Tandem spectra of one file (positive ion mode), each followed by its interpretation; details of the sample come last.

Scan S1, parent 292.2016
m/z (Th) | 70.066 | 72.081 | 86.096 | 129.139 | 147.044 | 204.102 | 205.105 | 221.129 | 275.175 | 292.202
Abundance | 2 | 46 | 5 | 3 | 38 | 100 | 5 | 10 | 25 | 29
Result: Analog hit: a known compound | NCCCCNCCCNC(=O)C=Cc1ccccc1 | [M+H]+ | delta +15.9949 | +O. Likely C16H25N3O2, observed as [M+H]+. Most simply an extra oxygen (hydroxylated or oxidized form), position undetermined. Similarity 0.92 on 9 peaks. Eluted at 177 s.
Peaks:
292.202 = C16H26N3O2+ precursor
275.175 = C16H23N2O2+ loss of NH3
221.129 = C12H17N2O2+ loss of C4H9N
204.102 = C12H14NO2+ loss of C4H12N2
147.044 = C9H7O2+
72.081 = C4H10N+

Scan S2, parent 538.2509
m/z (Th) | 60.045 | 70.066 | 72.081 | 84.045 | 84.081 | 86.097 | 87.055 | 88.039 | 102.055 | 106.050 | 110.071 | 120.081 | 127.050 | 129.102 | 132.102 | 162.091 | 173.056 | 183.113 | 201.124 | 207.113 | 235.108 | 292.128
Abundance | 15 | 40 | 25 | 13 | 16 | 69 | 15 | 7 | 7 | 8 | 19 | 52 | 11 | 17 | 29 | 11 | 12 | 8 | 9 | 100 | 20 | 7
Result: Likely formula C24H35N5O9 ([M+H]+, ion C24H36N5O9+). Class: Polypeptides. (p = 0.99). Eluted at 178 s.
Possible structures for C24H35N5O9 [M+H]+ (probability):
CC(C)CC(NC(=O)C(CC(=O)O)NC(=O)CNC(=O)C(Cc1ccccc1)NC(=O)C(N)CO)C(=O)O (in silico): 0.10
CCC(C)C(NC(=O)C(CC(=O)O)NC(=O)CNC(=O)C(Cc1ccccc1)NC(=O)C(N)CO)C(=O)O (in silico): 0.03
something else: 0.87
Peaks:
292.128 = C14H18N3O4+
235.108 = C12H15N2O3+
207.113 = C11H15N2O2+
201.124 = C9H17N2O3+
183.113 = C9H15N2O2+
173.056 = C6H9N2O4+
162.091 = C10H12NO+
132.102 = C6H14NO2+
127.050 = C5H7N2O2+
120.081 = C8H10N+
110.071 = C5H8N3+
106.050 = C3H8NO3+
102.055 = C4H8NO2+
88.039 = C3H6NO2+
87.055 = C3H7N2O+
86.097 = C5H12N+
84.081 = C5H10N+
84.045 = C4H6NO+
72.081 = C4H10N+
70.066 = C4H8N+
60.045 = C2H6NO+

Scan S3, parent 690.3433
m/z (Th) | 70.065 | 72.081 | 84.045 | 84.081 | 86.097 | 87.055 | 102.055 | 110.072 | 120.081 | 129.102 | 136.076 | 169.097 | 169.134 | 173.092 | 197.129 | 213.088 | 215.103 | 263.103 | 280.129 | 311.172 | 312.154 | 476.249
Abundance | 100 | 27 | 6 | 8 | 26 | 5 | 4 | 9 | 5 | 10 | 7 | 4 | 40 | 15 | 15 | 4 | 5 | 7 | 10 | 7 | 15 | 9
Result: Likely formula C32H47N7O10 ([M+H]+, ion C32H48N7O10+). Class: Carboxylic acids and derivatives. (p = 0.93). Eluted at 178 s.
Possible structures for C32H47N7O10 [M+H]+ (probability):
CC(C)C(N)C(=O)NC(CC(=O)O)C(=O)N1CCCC1C(=O)NC(C(=O)NC(CC(N)=O)C(=O)NC(Cc1ccccc1)C(=O)O)C(C)C (in silico): 0.21
something else: 0.79
Peaks:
280.129 = C13H18N3O4+
263.103 = C13H15N2O4+
215.103 = C9H15N2O4+
197.129 = C10H17N2O2+
173.092 = C7H13N2O3+
169.134 = C9H17N2O+
169.097 = C8H13N2O2+
136.076 = C8H10NO+
120.081 = C8H10N+
110.072 = C5H8N3+
102.055 = C4H8NO2+
87.055 = C3H7N2O+
86.097 = C5H12N+
84.081 = C5H10N+
84.045 = C4H6NO+
72.081 = C4H10N+
70.065 = C4H8N+

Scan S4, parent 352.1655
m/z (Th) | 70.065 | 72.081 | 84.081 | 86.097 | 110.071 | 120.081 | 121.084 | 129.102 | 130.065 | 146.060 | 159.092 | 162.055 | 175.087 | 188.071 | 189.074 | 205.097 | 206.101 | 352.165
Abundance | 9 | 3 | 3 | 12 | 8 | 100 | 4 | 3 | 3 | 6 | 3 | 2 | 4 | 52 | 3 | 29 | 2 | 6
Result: Putatively H-phe-trp-oh (C20H21N3O3, [M+H]+): NC(Cc1ccccc1)C(=O)NC(Cc1c[nH]c2ccccc12)C(=O)O. Class: Carboxylic acids and derivatives. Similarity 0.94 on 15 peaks. Eluted at 181 s.
Peaks:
352.165 = C20H22N3O3+ precursor
205.097 = C11H13N2O2+ (piece *NC(Cc1c[nH]c2ccccc12)C(=O)O)
188.071 = C11H10NO2+ (piece *C(Cc1c[nH]c2ccccc12)C(=O)O)
175.087 = C10H11N2O+
162.055 = C9H8NO2+
159.092 = C10H11N2+ tryptophan immonium
146.060 = C9H8NO+
130.065 = C9H8N+ indolylmethyl (quinolinium)
120.081 = C8H10N+ phenylalanine immonium
110.071 = C5H8N3+
86.097 = C5H12N+
84.081 = C5H10N+
72.081 = C4H10N+
70.065 = C4H8N+

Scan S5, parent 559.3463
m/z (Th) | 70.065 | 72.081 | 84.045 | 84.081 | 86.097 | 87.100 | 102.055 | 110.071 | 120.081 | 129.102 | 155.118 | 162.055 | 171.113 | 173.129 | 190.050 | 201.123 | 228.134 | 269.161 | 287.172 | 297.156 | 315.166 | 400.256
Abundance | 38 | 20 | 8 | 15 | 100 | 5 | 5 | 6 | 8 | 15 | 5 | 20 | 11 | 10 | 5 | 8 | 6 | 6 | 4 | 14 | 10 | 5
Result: Likely formula C25H46N6O8 ([M+H]+, ion C25H47N6O8+). (p = 0.90). Eluted at 183 s.
Peaks:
400.256 = C18H34N5O5+
315.166 = C13H23N4O5+
287.172 = C12H23N4O4+
269.161 = C12H21N4O3+
228.134 = C10H18N3O3+
201.123 = C9H17N2O3+
190.050 = C10H8NO3+
173.129 = C8H17N2O2+
171.113 = C8H15N2O2+
162.055 = C9H8NO2+
155.118 = C8H15N2O+
120.081 = C8H10N+
110.071 = C5H8N3+
102.055 = C4H8NO2+
86.097 = C5H12N+
84.081 = C5H10N+
84.045 = C4H6NO+
72.081 = C4H10N+
70.065 = C4H8N+

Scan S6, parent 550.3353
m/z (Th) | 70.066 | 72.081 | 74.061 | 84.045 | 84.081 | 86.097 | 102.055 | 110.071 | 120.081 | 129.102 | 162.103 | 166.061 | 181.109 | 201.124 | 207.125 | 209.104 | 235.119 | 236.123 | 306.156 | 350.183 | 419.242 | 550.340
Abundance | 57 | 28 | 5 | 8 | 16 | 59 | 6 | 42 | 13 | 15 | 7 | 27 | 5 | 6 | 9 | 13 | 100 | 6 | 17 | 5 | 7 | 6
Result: Likely formula C26H43N7O6 ([M+H]+, ion C26H44N7O6+). Class: Polypeptides. (p = 0.96). Eluted at 183 s.
Peaks:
550.340 = C26H44N7O6+ precursor
350.183 = C16H24N5O4+
306.156 = C14H20N5O3+
235.119 = C11H15N4O2+
209.104 = C9H13N4O2+
207.125 = C10H15N4O+
201.124 = C9H17N2O3+
181.109 = C8H13N4O+
166.061 = C7H8N3O2+
162.103 = C9H12N3+
120.081 = C8H10N+
110.071 = C5H8N3+
102.055 = C4H8NO2+
86.097 = C5H12N+
84.081 = C5H10N+
84.045 = C4H6NO+
74.061 = C3H8NO+
72.081 = C4H10N+
70.066 = C4H8N+

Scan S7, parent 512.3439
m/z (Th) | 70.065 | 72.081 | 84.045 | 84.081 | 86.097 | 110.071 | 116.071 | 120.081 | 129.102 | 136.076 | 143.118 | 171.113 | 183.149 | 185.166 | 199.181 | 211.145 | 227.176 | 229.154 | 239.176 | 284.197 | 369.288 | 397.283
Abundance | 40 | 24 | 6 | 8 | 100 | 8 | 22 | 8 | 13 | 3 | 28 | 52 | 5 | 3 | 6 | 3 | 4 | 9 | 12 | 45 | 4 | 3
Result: Likely formula C25H45N5O6 ([M+H]+, ion C25H46N5O6+). (p = 0.99). Eluted at 192 s.
Peaks:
284.197 = C14H26N3O3+
239.176 = C13H23N2O2+
229.154 = C11H21N2O3+
227.176 = C12H23N2O2+
199.181 = C11H23N2O+
183.149 = C10H19N2O+
171.113 = C8H15N2O2+
143.118 = C7H15N2O+
120.081 = C8H10N+
116.071 = C5H10NO2+
110.071 = C5H8N3+
86.097 = C5H12N+
84.081 = C5H10N+
84.045 = C4H6NO+
72.081 = C4H10N+
70.065 = C4H8N+

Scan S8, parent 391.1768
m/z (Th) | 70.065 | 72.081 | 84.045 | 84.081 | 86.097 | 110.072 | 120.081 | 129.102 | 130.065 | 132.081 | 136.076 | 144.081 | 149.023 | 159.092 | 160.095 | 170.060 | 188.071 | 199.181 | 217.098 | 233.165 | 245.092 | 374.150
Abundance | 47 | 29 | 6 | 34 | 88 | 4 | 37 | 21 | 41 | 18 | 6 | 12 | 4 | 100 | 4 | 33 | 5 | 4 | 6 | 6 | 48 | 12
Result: Level 3: C22H22N4O3 | [M+H]+ | H-trp-trp-oh or isomer | NC(Cc1c[nH]c2ccccc12)C(=O)NC(Cc1c[nH]c2ccccc12)C(=O)O. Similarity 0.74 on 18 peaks. Eluted at 196 s.
Peaks:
374.150 = C22H20N3O3+ loss of NH3
245.092 = C13H13N2O3+
217.098 = C12H13N2O2+
188.071 = C11H10NO2+
170.060 = C11H8NO+
159.092 = C10H11N2+
149.023 = C8H5O3+
144.081 = C10H10N+
132.081 = C9H10N+
130.065 = C9H8N+
120.081 = C8H10N+
86.097 = C5H12N+
84.081 = C5H10N+
72.081 = C4H10N+
70.065 = C4H8N+

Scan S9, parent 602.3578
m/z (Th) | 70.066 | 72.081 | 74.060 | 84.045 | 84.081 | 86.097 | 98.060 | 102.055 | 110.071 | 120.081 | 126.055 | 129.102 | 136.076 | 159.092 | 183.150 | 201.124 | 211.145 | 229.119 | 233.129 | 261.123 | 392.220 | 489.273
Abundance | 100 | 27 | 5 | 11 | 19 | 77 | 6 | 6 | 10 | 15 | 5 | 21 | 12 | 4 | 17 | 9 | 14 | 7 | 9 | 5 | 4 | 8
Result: Likely formula C31H47N5O7 ([M+H]+, ion C31H48N5O7+). Class: Polypeptides. (p = 0.93). Eluted at 197 s.
Peaks:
489.273 = C25H37N4O6+
392.220 = C20H30N3O5+
261.123 = C14H17N2O3+
233.129 = C13H17N2O2+
229.119 = C10H17N2O4+
211.145 = C11H19N2O2+
201.124 = C9H17N2O3+
183.150 = C10H19N2O+
159.092 = C10H11N2+
136.076 = C8H10NO+
126.055 = C6H8NO2+
120.081 = C8H10N+
110.071 = C5H8N3+
102.055 = C4H8NO2+
98.060 = C5H8NO+
86.097 = C5H12N+
84.081 = C5H10N+
84.045 = C4H6NO+
74.060 = C3H8NO+
72.081 = C4H10N+
70.066 = C4H8N+

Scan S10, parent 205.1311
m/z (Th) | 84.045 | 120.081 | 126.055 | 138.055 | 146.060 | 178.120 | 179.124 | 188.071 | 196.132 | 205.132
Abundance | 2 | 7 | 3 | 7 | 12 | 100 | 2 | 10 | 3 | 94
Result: Composition C10H18N2NaO+; not identified further. (p = 0.94). Eluted at 200 s.
Peaks:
205.132 = C10H18N2NaO+ precursor
178.120 = C9H17NNaO+ loss of HCN
120.081 = C8H10N+ loss of C2H8NNaO

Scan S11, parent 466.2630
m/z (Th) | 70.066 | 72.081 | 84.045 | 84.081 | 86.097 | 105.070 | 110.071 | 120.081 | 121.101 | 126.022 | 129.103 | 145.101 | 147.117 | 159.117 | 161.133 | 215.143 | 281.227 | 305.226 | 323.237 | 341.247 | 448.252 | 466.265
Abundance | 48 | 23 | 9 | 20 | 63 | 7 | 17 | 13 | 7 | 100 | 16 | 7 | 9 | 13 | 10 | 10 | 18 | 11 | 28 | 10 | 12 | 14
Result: Composition C25H40NO5S+; not identified further. Class: Steroids and steroid derivatives. (p = 0.99). Eluted at 202 s.
Peaks:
466.265 = C25H40NO5S+ precursor
448.252 = C25H38NO4S+ loss of H2O
341.247 = C23H33O2+
323.237 = C23H31O+
305.226 = C23H29+
281.227 = C21H29+
215.143 = C15H19O+
161.133 = C12H17+
159.117 = C12H15+
147.117 = C11H15+
145.101 = C11H13+
126.022 = C2H8NO3S+
121.101 = C9H13+
120.081 = C8H10N+
105.070 = C8H9+
86.097 = C5H12N+
84.081 = C5H10N+
84.045 = C4H6NO+
72.081 = C4H10N+
70.066 = C4H8N+

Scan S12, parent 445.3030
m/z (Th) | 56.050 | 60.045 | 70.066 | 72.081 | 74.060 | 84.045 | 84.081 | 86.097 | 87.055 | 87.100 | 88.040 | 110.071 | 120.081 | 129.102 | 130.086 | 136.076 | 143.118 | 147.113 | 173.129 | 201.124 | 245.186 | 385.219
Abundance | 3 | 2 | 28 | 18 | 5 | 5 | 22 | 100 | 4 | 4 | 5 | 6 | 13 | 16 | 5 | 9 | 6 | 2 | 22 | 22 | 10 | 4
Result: Likely formula C21H40N4O6 ([M+H]+, ion C21H41N4O6+). (p = 0.91). Eluted at 203 s.
Peaks:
245.186 = C12H25N2O3+
201.124 = C9H17N2O3+
173.129 = C8H17N2O2+
143.118 = C7H15N2O+
136.076 = C8H10NO+
130.086 = C6H12NO2+
120.081 = C8H10N+
110.071 = C5H8N3+
88.040 = C3H6NO2+
86.097 = C5H12N+
84.081 = C5H10N+
84.045 = C4H6NO+
74.060 = C3H8NO+
72.081 = C4H10N+
70.066 = C4H8N+

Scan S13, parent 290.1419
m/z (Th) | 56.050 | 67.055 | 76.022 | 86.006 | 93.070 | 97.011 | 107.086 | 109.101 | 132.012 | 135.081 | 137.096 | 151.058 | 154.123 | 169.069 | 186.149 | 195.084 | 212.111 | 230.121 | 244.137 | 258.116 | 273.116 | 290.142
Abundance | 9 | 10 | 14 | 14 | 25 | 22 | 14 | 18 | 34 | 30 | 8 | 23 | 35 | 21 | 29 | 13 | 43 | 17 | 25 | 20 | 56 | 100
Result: Likely formula C13H23NO4S ([M+H]+, ion C13H24NO4S+). Class: Carboxylic acids and derivatives. (p = 0.99). Eluted at 205 s.
Possible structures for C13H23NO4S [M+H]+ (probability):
COC(=O)CCCCCCCC1NC(C(=O)O)CS1 (in silico): 0.19
something else: 0.81
Peaks:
290.142 = C13H24NO4S+ precursor
273.116 = C13H21O4S+ loss of NH3
258.116 = C12H20NO3S+ loss of CH4O
244.137 = C12H22NO2S+ loss of CH2O2
230.121 = C11H20NO2S+ loss of C2H4O2
212.111 = C11H18NOS+ loss of C2H6O3
195.084 = C11H15OS+ loss of C2H9NO3
186.149 = C10H20NO2+
169.069 = C9H13OS+
154.123 = C9H16NO+
151.058 = C9H11S+
137.096 = C9H13O+
135.081 = C9H11O+
132.012 = C4H6NO2S+
109.101 = C8H13+
107.086 = C8H11+
97.011 = C5H5S+
93.070 = C7H9+
86.006 = C3H4NS+
76.022 = C2H6NS+
67.055 = C5H7+
56.050 = C3H6N+

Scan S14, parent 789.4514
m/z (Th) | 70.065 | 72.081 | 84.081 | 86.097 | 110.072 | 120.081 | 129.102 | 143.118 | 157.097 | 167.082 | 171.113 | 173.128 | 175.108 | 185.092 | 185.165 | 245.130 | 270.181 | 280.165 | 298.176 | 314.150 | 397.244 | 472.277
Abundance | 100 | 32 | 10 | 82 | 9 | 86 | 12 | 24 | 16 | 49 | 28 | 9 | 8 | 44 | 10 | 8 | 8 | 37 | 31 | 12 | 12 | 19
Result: Likely formula C38H60N8O10 ([M+H]+, ion C38H61N8O10+). Class: Polypeptides. (p = 0.95). Eluted at 208 s.
Peaks:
472.277 = C21H38N5O7+
314.150 = C17H20N3O3+
298.176 = C14H24N3O4+
280.165 = C14H22N3O3+
270.181 = C13H24N3O3+
245.130 = C14H17N2O2+
185.165 = C10H21N2O+
185.092 = C8H13N2O3+
175.108 = C7H15N2O3+
173.128 = C8H17N2O2+
171.113 = C8H15N2O2+
167.082 = C8H11N2O2+
157.097 = C7H13N2O2+
143.118 = C7H15N2O+
120.081 = C8H10N+
110.072 = C5H8N3+
86.097 = C5H12N+
84.081 = C5H10N+
72.081 = C4H10N+
70.065 = C4H8N+

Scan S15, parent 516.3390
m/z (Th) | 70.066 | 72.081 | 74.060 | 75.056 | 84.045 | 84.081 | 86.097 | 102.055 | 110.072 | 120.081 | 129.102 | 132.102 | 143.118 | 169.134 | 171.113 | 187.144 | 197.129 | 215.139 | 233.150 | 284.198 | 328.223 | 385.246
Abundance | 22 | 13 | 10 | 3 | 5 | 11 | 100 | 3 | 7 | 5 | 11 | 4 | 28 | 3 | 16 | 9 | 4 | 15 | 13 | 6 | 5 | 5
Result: Likely formula C24H45N5O7 ([M+H]+, ion C24H46N5O7+). (p = 0.98). Eluted at 208 s.
Peaks:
328.223 = C16H30N3O4+
284.198 = C14H26N3O3+
233.150 = C10H21N2O4+
215.139 = C10H19N2O3+
187.144 = C9H19N2O2+
171.113 = C8H15N2O2+
143.118 = C7H15N2O+
132.102 = C6H14NO2+
120.081 = C8H10N+
110.072 = C5H8N3+
86.097 = C5H12N+
84.081 = C5H10N+
84.045 = C4H6NO+
74.060 = C3H8NO+
72.081 = C4H10N+
70.066 = C4H8N+

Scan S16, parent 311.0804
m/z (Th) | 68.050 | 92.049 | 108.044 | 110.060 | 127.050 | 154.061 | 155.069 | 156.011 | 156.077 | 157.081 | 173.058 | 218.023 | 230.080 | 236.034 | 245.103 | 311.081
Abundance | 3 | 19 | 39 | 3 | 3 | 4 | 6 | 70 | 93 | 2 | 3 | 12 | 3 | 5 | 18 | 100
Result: C12H14N4O4S, seen as [M+H]+. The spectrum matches Sulfadimethoxine, c1cc(S(=O)(=O)Nc2cc(OC)nc(OC)n2)ccc1N (MSI level 2). The spectrum does not separate it from Sulfadoxine (COc1ncnc(NS(=O)(=O)c2ccc(N)cc2)c1OC). Belongs to Benzene and substituted derivatives. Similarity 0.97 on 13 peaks. Eluted at 216 s.
Peaks:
311.081 = C12H15N4O4S+ precursor
245.103 = C12H13N4O2+ loss of H2O2S
218.023 = C6H8N3O4S+ loss of C6H7N
156.077 = C6H10N3O2+
156.011 = C6H6NO2S+
154.061 = C6H8N3O2+
127.050 = C5H7N2O2+
110.060 = C6H8NO+
108.044 = C6H6NO+
92.049 = C6H6N+

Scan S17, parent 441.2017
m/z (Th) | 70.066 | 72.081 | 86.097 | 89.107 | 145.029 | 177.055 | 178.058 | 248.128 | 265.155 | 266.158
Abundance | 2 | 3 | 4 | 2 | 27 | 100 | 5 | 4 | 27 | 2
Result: [M+H]+ of Diferuloyl putrescine (C24H28N2O6); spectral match. COc1cc(C=CC(=O)NCCCCNC(=O)C=Cc2ccc(O)c(OC)c2)ccc1O A positional isomer or stereoisomer could give the same spectrum. Belongs to Benzenoids > Phenols. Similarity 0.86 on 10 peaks. Eluted at 217 s.
Peaks:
265.155 = C14H21N2O3+ (piece *NCCCCNC(=O)C=Cc1ccc(O)c(OC)c1)
248.128 = C14H18NO3+ (piece *CCCCNC(=O)C=Cc1ccc(O)c(OC)c1)
177.055 = C10H9O3+ feruloyl acylium
145.029 = C9H5O2+

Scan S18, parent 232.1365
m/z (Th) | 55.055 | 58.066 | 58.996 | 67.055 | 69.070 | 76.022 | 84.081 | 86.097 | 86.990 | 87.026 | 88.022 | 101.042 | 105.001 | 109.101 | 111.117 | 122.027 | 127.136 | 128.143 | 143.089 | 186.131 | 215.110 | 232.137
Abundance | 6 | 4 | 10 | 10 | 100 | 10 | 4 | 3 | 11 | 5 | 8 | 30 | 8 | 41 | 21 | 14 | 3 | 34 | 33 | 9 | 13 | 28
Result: Likely formula C11H21NO2S ([M+H]+, ion C11H22NO2S+). Class: Carboxylic acids and derivatives. (p = 0.97). Eluted at 218 s.
Possible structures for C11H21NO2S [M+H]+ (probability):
2-heptan-3-yl-1,3-thiazolidine-4-carboxylic acid, CCCCC(CC)C1NC(C(=O)O)CS1: 0.29
2-heptyl-1,3-thiazolidine-4-carboxylic acid, CCCCCCCC1NC(C(=O)O)CS1: 0.18
CCCCCC(C)C1NC(C(=O)O)CS1 (in silico): 0.03
something else: 0.50
Peaks:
232.137 = C11H22NO2S+ precursor
215.110 = C11H19O2S+ loss of NH3
186.131 = C10H20NS+ loss of CH2O2
143.089 = C8H15S+ loss of C3H7NO2
128.143 = C8H18N+
122.027 = C3H8NO2S+
111.117 = C8H15+
109.101 = C8H13+
105.001 = C3H5O2S+
101.042 = C5H9S+
88.022 = C3H6NS+
87.026 = C4H7S+
86.990 = C3H3OS+
84.081 = C5H10N+
76.022 = C2H6NS+
69.070 = C5H9+
67.055 = C5H7+
58.996 = C2H3S+
58.066 = C3H8N+
55.055 = C4H7+

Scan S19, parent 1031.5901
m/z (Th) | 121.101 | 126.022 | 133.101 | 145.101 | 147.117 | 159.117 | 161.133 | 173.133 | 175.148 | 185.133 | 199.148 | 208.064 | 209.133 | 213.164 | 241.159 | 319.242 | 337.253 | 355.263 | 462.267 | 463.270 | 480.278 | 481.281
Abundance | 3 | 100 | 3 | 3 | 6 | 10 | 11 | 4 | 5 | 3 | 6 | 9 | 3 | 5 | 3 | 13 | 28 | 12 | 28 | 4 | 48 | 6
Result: Composition C52H91N2O14S2+; not identified further. Class: Steroids and steroid derivatives. (p = 1.00). Eluted at 223 s.
Possible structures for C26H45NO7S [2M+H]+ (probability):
taurohyocholic acid, CC(CCC(=O)NCCS(=O)(=O)O)C1CCC2C3C(O)C(O)C4CC(O)CCC4(C)C3CCC12C: 0.30
something else: 0.70
Peaks:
462.267 = C26H40NO4S+
355.263 = C24H35O2+
213.164 = C16H21+
208.064 = C7H14NO4S+
199.148 = C15H19+
175.148 = C13H19+
173.133 = C13H17+
161.133 = C12H17+
159.117 = C12H15+
147.117 = C11H15+
126.022 = C2H8NO3S+

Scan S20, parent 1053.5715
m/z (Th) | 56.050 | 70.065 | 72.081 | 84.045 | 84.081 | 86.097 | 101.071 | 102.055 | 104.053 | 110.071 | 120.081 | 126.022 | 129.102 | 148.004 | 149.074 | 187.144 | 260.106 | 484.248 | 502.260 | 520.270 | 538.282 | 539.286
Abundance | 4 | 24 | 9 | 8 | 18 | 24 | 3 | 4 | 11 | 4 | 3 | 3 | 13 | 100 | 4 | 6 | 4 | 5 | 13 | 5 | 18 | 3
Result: Composition C52H90N2NaO14S2+; not identified further. Class: Steroids and steroid derivatives. (p = 1.00). Eluted at 223 s.
Possible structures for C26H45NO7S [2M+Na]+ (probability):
taurohyocholic acid, CC(CCC(=O)NCCS(=O)(=O)O)C1CCC2C3C(O)C(O)C4CC(O)CCC4(C)C3CCC12C: 0.13
Taurocholic acid, CC(CCC(=O)NCCS(=O)(=O)O)C1CCC2C3C(O)CC4CC(O)CCC4(C)C3CC(O)C12C: 0.07
something else: 0.80
Peaks:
260.106 = C18H14NO+
187.144 = C9H19N2O2+
149.074 = C5H13N2OS+
104.053 = C4H10NS+
86.097 = C5H12N+
84.081 = C5H10N+
84.045 = C4H6NO+
72.081 = C4H10N+
70.065 = C4H8N+

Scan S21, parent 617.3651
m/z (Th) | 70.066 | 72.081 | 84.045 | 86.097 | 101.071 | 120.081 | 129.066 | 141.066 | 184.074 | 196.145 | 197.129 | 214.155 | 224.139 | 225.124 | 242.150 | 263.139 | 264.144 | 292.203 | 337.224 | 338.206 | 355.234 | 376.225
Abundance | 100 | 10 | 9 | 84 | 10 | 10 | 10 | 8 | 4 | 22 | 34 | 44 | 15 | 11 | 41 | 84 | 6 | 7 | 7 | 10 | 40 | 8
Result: Likely formula C31H48N6O7 ([M+H]+, ion C31H49N6O7+). Class: Polypeptides. (p = 0.93). Eluted at 225 s.
Peaks:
376.225 = C20H30N3O4+
355.234 = C17H31N4O4+
292.203 = C16H26N3O2+
263.139 = C14H19N2O3+
242.150 = C11H20N3O3+
225.124 = C11H17N2O3+
224.139 = C11H18N3O2+
214.155 = C10H20N3O2+
197.129 = C10H17N2O2+
196.145 = C10H18N3O+
141.066 = C6H9N2O2+
129.066 = C5H9N2O2+
120.081 = C8H10N+
101.071 = C4H9N2O+
86.097 = C5H12N+
84.045 = C4H6NO+
72.081 = C4H10N+
70.066 = C4H8N+

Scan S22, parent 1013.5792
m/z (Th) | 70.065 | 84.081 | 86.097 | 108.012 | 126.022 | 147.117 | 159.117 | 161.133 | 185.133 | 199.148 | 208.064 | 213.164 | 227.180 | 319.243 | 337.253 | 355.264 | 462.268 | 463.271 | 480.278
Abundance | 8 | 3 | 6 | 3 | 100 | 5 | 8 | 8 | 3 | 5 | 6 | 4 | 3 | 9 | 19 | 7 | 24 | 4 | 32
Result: Composition C52H89N2O13S2+; not identified further. Another ion of the same compound would help confirm this. (p = 0.98). Eluted at 226 s.
Peaks:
462.268 = C26H40NO4S+
355.264 = C24H35O2+
208.064 = C7H14NO4S+
199.148 = C15H19+
161.133 = C12H17+
159.117 = C12H15+
147.117 = C11H15+
126.022 = C2H8NO3S+
86.097 = C5H12N+
70.065 = C4H8N+

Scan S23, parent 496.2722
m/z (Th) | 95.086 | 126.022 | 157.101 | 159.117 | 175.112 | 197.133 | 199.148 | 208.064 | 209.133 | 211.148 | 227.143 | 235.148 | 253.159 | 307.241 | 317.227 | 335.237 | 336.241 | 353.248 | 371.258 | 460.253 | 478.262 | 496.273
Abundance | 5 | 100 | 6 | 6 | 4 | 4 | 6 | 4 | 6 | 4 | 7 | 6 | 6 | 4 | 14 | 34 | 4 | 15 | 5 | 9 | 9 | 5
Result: Likely formula C26H41NO6S ([M+H]+, ion C26H42NO6S+). (p = 0.84). Eluted at 230 s.
Peaks:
496.273 = C26H42NO6S+ precursor
478.262 = C26H40NO5S+ loss of H2O
460.253 = C26H38NO4S+ loss of 2 H2O
371.258 = C24H35O3+
353.248 = C24H33O2+
335.237 = C24H31O+
317.227 = C24H29+
307.241 = C23H31+
253.159 = C18H21O+
235.148 = C18H19+
227.143 = C16H19O+
211.148 = C16H19+
209.133 = C16H17+
208.064 = C7H14NO4S+
199.148 = C15H19+
197.133 = C15H17+
175.112 = C12H15O+
159.117 = C12H15+
157.101 = C12H13+
126.022 = C2H8NO3S+
95.086 = C7H11+

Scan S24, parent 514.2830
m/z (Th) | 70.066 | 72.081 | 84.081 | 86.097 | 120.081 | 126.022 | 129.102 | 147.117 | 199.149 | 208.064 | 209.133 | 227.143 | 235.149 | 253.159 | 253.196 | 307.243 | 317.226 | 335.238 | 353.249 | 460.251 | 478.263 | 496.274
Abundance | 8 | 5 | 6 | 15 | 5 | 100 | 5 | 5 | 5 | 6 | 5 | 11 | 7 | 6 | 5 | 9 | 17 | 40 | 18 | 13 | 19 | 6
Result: Likely formula C26H43NO7S ([M+H]+, ion C26H44NO7S+). Class: Steroids and steroid derivatives. (p = 0.86). Eluted at 232 s.
Possible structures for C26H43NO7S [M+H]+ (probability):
7-oxo-taurodeoxycholate, CC(CCC(=O)NCCS(=O)(=O)O)C1CCC2C3C(=O)CC4CC(O)CCC4(C)C3CC(O)C12C: 0.20
CC(CCC(=O)NCCS(=O)(=O)O)C1CCC2C3C(=O)C(O)C4CC(O)CCC4(C)C3CCC12C (in silico): 0.04
something else: 0.76
Peaks:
496.274 = C26H42NO6S+ loss of H2O
478.263 = C26H40NO5S+ loss of 2 H2O
460.251 = C26H38NO4S+ loss of 3 H2O
353.249 = C24H33O2+
335.238 = C24H31O+
317.226 = C24H29+
307.243 = C23H31+
253.196 = C19H25+
253.159 = C18H21O+
235.149 = C18H19+
227.143 = C16H19O+
209.133 = C16H17+
208.064 = C7H14NO4S+
199.149 = C15H19+
147.117 = C11H15+
126.022 = C2H8NO3S+
120.081 = C8H10N+
86.097 = C5H12N+
84.081 = C5H10N+
72.081 = C4H10N+
70.066 = C4H8N+

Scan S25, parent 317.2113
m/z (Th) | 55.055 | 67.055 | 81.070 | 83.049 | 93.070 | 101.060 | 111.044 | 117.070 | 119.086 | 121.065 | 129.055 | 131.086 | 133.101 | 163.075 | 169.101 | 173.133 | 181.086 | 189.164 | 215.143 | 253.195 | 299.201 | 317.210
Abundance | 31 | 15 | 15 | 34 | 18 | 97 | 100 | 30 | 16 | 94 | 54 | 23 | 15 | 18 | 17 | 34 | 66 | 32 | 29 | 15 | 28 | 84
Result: Composition C20H29O3+; not identified further. (p = 1.00). Eluted at 232 s.
Peaks:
317.210 = C20H29O3+ precursor
299.201 = C20H27O2+ loss of H2O
253.195 = C19H25+ loss of CH2O2 + H2O
215.143 = C15H19O+
189.164 = C14H21+
181.086 = C10H13O3+
173.133 = C13H17+
169.101 = C13H13+
163.075 = C10H11O2+
133.101 = C10H13+
131.086 = C10H11+
129.055 = C6H9O3+
121.065 = C8H9O+
119.086 = C9H11+
117.070 = C9H9+
111.044 = C6H7O2+
101.060 = C5H9O2+
93.070 = C7H9+
83.049 = C5H7O+
81.070 = C6H9+
67.055 = C5H7+
55.055 = C4H7+

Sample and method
Organism or sample type: Mus musculus
Acquired on: Q Exactive
Study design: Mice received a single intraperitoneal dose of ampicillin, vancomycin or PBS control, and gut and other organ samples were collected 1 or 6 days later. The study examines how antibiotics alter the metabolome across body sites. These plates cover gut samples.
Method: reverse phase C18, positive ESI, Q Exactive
Material: jejunum
Extract: methanol-water (1:1)
Study: ABX 3D Mouse Plates 1-16
